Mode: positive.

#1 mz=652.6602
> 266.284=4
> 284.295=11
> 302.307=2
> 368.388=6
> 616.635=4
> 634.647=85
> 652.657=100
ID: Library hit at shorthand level: Cer 42:0;O2 | C42H85NO3 | [M+H]+. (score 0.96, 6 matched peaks). RT 8.6 min.

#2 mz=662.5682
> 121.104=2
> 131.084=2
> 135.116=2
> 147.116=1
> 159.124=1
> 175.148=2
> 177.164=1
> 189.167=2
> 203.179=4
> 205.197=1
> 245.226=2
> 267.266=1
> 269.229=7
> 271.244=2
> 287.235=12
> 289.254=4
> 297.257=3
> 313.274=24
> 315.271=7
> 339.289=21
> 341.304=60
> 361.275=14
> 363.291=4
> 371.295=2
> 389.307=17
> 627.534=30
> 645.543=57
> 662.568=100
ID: DG 38:4, C41H72O5, [M+NH4]+; diacylglycerol by its class-specific fragments. RT 8.0 min.

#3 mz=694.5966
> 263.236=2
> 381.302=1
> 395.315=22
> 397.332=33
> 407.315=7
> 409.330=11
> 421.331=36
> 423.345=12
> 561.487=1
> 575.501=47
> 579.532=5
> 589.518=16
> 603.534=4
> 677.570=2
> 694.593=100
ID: triacylglycerol; TG 39:2; C42H76O6; [M+NH4]+. Sum composition; the individual chains are not resolved. RT 8.8 min.

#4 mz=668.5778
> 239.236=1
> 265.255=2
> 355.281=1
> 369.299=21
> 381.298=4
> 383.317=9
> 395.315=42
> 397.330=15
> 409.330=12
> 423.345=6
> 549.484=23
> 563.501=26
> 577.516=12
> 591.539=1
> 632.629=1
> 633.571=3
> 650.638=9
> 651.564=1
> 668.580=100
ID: Tentative composition C40H78NO6+. RT 8.7 min.

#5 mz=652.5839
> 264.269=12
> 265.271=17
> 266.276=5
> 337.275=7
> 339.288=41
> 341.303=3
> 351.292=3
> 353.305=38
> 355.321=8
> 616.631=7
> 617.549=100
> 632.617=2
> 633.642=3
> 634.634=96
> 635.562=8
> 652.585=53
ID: Head-group and chain ions give diacylglycerol: DG 18:1_19:1, C40H74O5, [M+NH4]+. RT 8.4 min.

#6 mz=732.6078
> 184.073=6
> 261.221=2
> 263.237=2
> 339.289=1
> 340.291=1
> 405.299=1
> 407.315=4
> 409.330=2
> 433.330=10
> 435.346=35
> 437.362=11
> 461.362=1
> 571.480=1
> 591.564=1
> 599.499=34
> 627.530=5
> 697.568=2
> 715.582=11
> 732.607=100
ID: triacylglycerol; TG 42:4; C45H78O6; [M+NH4]+. RT 8.8 min.

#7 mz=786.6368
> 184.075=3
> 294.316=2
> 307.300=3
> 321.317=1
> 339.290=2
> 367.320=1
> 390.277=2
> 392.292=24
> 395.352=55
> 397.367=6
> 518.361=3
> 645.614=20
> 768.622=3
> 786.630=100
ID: Precursor ion composition C45H89NO7P+; no structure assigned. RT 8.8 min.

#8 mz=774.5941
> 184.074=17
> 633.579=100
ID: Ion formula C43H85NO8P+; adduct and structure open. Likely class: Glycerophospholipids. RT 8.1 min.

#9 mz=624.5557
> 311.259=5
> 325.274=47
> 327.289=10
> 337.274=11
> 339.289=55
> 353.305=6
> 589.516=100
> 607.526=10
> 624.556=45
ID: Lipid: DG 17:1_18:1 (C38H70O5, [M+NH4]+). RT 7.9 min.

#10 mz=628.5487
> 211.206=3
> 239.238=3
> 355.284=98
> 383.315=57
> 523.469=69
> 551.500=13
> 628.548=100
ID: Ion C37H74NO6+, likely [M+NH4]+ of C37H70O6; structure open. Likely class: Glycerolipids. RT 8.4 min.

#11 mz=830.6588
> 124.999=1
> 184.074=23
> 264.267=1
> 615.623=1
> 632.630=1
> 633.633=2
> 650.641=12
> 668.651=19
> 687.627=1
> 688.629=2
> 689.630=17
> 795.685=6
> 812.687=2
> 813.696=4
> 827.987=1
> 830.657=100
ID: phosphatidylcholine; PC 39:1; C47H92NO8P; [M+H]+. Only the total of carbons and double bonds is known. RT 8.5 min.

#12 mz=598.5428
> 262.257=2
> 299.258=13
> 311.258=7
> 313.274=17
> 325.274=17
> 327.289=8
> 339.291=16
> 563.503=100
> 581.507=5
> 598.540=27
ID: Ion C36H72NO5+, likely [M+NH4]+ of C36H68O5; structure open. Likely class: Glycerolipids. RT 7.8 min.

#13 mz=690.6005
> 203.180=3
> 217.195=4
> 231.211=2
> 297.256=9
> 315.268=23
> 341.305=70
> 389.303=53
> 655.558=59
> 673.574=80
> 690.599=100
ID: Ion formula C43H80NO5+; adduct and structure open. Likely class: Glycerolipids. RT 8.5 min.

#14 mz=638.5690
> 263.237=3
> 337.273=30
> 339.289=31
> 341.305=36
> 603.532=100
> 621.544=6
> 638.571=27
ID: Fragments are those of a diacylglycerol. Mass fits DG 36:2, C39H72O5, as [M+NH4]+. RT 8.2 min.

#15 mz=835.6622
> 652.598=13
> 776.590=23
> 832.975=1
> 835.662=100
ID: Lipid SM 42:2;O2 (C47H93N2O6P, [M+Na]+); chains and positions are not fixed. RT 7.9 min.

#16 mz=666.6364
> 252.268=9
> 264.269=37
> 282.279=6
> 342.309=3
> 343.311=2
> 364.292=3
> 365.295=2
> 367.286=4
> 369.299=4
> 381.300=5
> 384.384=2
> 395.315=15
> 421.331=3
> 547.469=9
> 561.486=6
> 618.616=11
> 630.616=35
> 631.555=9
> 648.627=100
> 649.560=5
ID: Ion formula C42H84NO4+; adduct and structure open. RT 8.3 min.

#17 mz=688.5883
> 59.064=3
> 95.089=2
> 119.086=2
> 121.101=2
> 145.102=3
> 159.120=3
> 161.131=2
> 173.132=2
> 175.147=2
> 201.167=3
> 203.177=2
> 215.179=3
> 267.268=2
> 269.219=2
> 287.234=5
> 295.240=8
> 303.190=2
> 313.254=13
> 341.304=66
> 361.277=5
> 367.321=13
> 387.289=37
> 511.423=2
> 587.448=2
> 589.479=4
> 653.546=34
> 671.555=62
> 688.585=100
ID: Level 3: DG 18:0_22:5 | C43H74O5 | [M+NH4]+. RT 8.2 min.

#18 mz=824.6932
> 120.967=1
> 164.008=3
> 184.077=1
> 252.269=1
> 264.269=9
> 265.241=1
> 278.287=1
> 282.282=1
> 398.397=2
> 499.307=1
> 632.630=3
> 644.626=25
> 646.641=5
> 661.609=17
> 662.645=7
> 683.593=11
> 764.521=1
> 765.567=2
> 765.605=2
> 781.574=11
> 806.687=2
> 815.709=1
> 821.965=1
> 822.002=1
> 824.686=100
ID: HexCer 18:1;O2/25:1, C49H93NO8, [M+H]+; hexosylceramide by its class-specific fragments. RT 8.6 min.

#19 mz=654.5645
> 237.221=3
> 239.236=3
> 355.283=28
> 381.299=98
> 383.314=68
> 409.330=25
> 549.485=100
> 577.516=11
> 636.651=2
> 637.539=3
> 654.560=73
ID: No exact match. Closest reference: DG 32:1 ([M+NH4]+ 584.5249), shifted by +70.0419 (+C4H6O). (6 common, 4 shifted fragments) Ion C39H76NO6+, neutral C39H72O6. The formula is firmer than the structure. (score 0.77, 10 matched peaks). RT 8.5 min.

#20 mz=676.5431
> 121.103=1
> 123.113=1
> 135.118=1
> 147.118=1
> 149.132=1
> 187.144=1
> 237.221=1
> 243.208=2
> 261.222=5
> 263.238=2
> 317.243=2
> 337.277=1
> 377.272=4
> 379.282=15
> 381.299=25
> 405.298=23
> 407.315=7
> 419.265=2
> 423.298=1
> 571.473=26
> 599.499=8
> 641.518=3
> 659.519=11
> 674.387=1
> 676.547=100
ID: Ion C41H74NO6+, likely [M+NH4]+ of C41H70O6; structure open. Likely class: Glycerolipids. RT 7.9 min.

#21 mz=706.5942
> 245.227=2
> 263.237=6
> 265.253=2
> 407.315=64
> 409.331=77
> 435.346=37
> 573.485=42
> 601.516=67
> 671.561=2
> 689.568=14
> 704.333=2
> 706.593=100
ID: Lipid: TG 40:3 (C43H76O6, [M+NH4]+). RT 8.6 min.

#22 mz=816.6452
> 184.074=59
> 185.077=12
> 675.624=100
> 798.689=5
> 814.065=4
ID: The ion is best explained as C46H91NO8P+. RT 8.8 min.

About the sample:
Source: Mus musculus
Sample: strain: BKS (C57BLKS/J); time: 36 weeks of age; genotype: wild type; material: sciatic nerve; method: QTOF positive mode; treatment: control diet
Dataset: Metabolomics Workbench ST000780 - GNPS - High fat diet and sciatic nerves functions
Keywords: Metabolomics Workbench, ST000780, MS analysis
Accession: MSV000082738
